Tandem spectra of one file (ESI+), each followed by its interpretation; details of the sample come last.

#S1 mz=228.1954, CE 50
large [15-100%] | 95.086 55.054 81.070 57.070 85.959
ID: Peaks explained: 95.086 C7H11+, 55.054 C4H7+. Ion formula C13H26NO2+; adduct and structure open. RT 5.7 min.

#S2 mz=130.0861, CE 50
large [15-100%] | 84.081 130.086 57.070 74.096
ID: Ion C6H12NO2+, likely [M+H]+ of C6H11NO2; structure open. Likely class: Carboxylic acids and derivatives. RT 5.6 min.

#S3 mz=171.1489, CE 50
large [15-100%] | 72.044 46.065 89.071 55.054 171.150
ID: C9H18N2O, seen as [M+H]+; assigned to 3-Cyclohexyl-1,1-dimethylurea, CN(C)C(=O)NC1CCCCC1. Likely class: Organic carbonic acids and derivatives. RT 5.6 min.
Possible structures for C9H18N2O [M+H]+ (probability): 3-Cyclohexyl-1,1-dimethylurea, CN(C)C(=O)NC1CCCCC1 0.92; not listed 0.08

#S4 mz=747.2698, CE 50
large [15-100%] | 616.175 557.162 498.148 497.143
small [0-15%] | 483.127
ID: Unknown. RT 5.6 min.

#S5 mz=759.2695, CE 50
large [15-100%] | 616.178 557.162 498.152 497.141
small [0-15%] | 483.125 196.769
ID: Not annotated. RT 5.6 min.

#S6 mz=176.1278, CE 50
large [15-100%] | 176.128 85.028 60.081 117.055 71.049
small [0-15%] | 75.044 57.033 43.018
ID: Ion formula C8H18NO3+; adduct and structure open. RT 5.6 min.

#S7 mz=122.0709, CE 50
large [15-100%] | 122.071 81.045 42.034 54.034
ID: Ion formula C6H8N3+; adduct and structure open. RT 5.6 min.

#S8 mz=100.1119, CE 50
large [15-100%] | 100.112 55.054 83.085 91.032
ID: Ion formula C6H14N+; adduct and structure open. RT 5.7 min.

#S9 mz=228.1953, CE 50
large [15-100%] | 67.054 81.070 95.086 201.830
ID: Fragments: 95.086 C7H11+, 81.070 C6H9+, 67.054 C5H7+. Ion formula C13H26NO2+; adduct and structure open. RT 5.6 min.

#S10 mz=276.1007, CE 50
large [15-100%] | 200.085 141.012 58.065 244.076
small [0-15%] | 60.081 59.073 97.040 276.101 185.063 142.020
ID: Level 4: C10H17N3O4S | [M+H]+. RT 5.6 min.

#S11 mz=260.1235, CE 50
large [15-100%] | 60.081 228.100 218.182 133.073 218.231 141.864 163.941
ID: Unassigned. RT 5.6 min.

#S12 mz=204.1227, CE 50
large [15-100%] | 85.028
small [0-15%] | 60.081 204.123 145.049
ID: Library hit: Acetylcarnitine; C9H17NO4; [M+H]+; CC(=O)OC(CC(=O)[O-])C[N+](C)(C)C. Lipid shorthand: CAR 2:0. Belongs to Fatty Acyls. RT 5.6 min.

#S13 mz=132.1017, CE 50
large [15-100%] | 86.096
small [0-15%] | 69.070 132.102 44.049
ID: Ion formula C6H14NO2+; adduct and structure open. Likely class: Carboxylic acids and derivatives. RT 5.6 min.

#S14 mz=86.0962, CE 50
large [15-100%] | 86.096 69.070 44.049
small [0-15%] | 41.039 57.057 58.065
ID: Ion formula C5H12N+; adduct and structure open. May be an in-source fragment. RT 5.7 min.

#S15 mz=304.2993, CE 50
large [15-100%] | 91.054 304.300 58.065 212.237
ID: [M]+ of C21H38N: Benzododecinium, CCCCCCCCCCCC[N+](C)(C)Cc1ccccc1, or an isomer much like it. Likely class: Benzene and substituted derivatives. RT 5.6 min.
Possible structures for C21H38N [M]+ (probability): Benzododecinium, CCCCCCCCCCCC[N+](C)(C)Cc1ccccc1 0.97; not listed 0.03

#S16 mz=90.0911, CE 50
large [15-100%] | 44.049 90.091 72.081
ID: Ion C4H12NO+, likely [M+H]+ of C4H11NO; structure open. Likely class: Organonitrogen compounds. RT 5.6 min.
Possible structures for C4H11NO [M+H]+ (probability): Dimethylethanolamine, CN(C)CCO 0.38; 2-(ethylamino)ethanol, CCNCCO 0.12; 3-(methylamino)propan-1-ol, CNCCCO 0.04; not listed 0.46

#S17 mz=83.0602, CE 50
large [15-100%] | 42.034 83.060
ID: Ion formula C4H7N2+; adduct and structure open. RT 5.7 min.

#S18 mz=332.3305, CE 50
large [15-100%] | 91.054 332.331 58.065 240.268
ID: [M]+ of C23H42N: Benzyl-dimethyl-tetradecylammonium, CCCCCCCCCCCCCC[N+](C)(C)Cc1ccccc1, or an isomer much like it. Likely class: Benzene and substituted derivatives. RT 5.6 min.
Possible structures for C23H42N [M]+ (probability): Benzyl-dimethyl-tetradecylammonium, CCCCCCCCCCCCCC[N+](C)(C)Cc1ccccc1 0.97; not listed 0.03

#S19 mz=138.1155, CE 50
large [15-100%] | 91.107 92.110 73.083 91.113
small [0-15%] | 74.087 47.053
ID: Unassigned. RT 5.6 min.

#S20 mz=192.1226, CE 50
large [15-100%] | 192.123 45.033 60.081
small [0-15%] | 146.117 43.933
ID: Assigned ions: 60.081 C3H10N+, 45.033 C2H5O+. Ion formula C8H18NO4+; adduct and structure open. RT 5.6 min.

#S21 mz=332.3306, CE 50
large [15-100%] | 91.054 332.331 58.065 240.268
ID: [M]+ of C23H42N: Benzyl-dimethyl-tetradecylammonium, CCCCCCCCCCCCCC[N+](C)(C)Cc1ccccc1, or an isomer much like it. Likely class: Benzene and substituted derivatives. RT 5.7 min.
Possible structures for C23H42N [M]+ (probability): Benzyl-dimethyl-tetradecylammonium, CCCCCCCCCCCCCC[N+](C)(C)Cc1ccccc1 0.97; not listed 0.03

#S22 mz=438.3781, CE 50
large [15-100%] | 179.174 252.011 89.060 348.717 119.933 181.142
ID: Unassigned. RT 5.6 min.

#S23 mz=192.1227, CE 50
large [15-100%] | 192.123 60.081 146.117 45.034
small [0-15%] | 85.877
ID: Fragments: 146.117 C7H16NO2+, 60.081 C3H10N+, 45.034 C2H5O+. Ion formula C8H18NO4+; adduct and structure open. RT 5.7 min.

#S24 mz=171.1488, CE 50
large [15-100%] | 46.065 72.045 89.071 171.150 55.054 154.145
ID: Main product ions: 89.071 C3H9N2O+, 72.045 C3H6NO+, 55.054 C4H7+, 46.065 C2H8N+. Ion C9H19N2O+, likely [M+H]+ of C9H18N2O; structure open. Likely class: Organic carbonic acids and derivatives. RT 5.6 min.
Possible structures for C9H18N2O [M+H]+ (probability): 3-Cyclohexyl-1,1-dimethylurea, CN(C)C(=O)NC1CCCCC1 0.31; not listed 0.69

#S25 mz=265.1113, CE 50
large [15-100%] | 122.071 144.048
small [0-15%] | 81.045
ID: Ion formula C12H17N4OS+; adduct and structure open. Likely class: Diazines. RT 5.6 min.

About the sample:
Source: Homo sapiens (uninfected)
Instrument: Thermo Orbitrap Exploris 240
Treatment: vehicle (DMSO)
Time: 12 h
Health: uninfected
Material: red blood cells
Sample: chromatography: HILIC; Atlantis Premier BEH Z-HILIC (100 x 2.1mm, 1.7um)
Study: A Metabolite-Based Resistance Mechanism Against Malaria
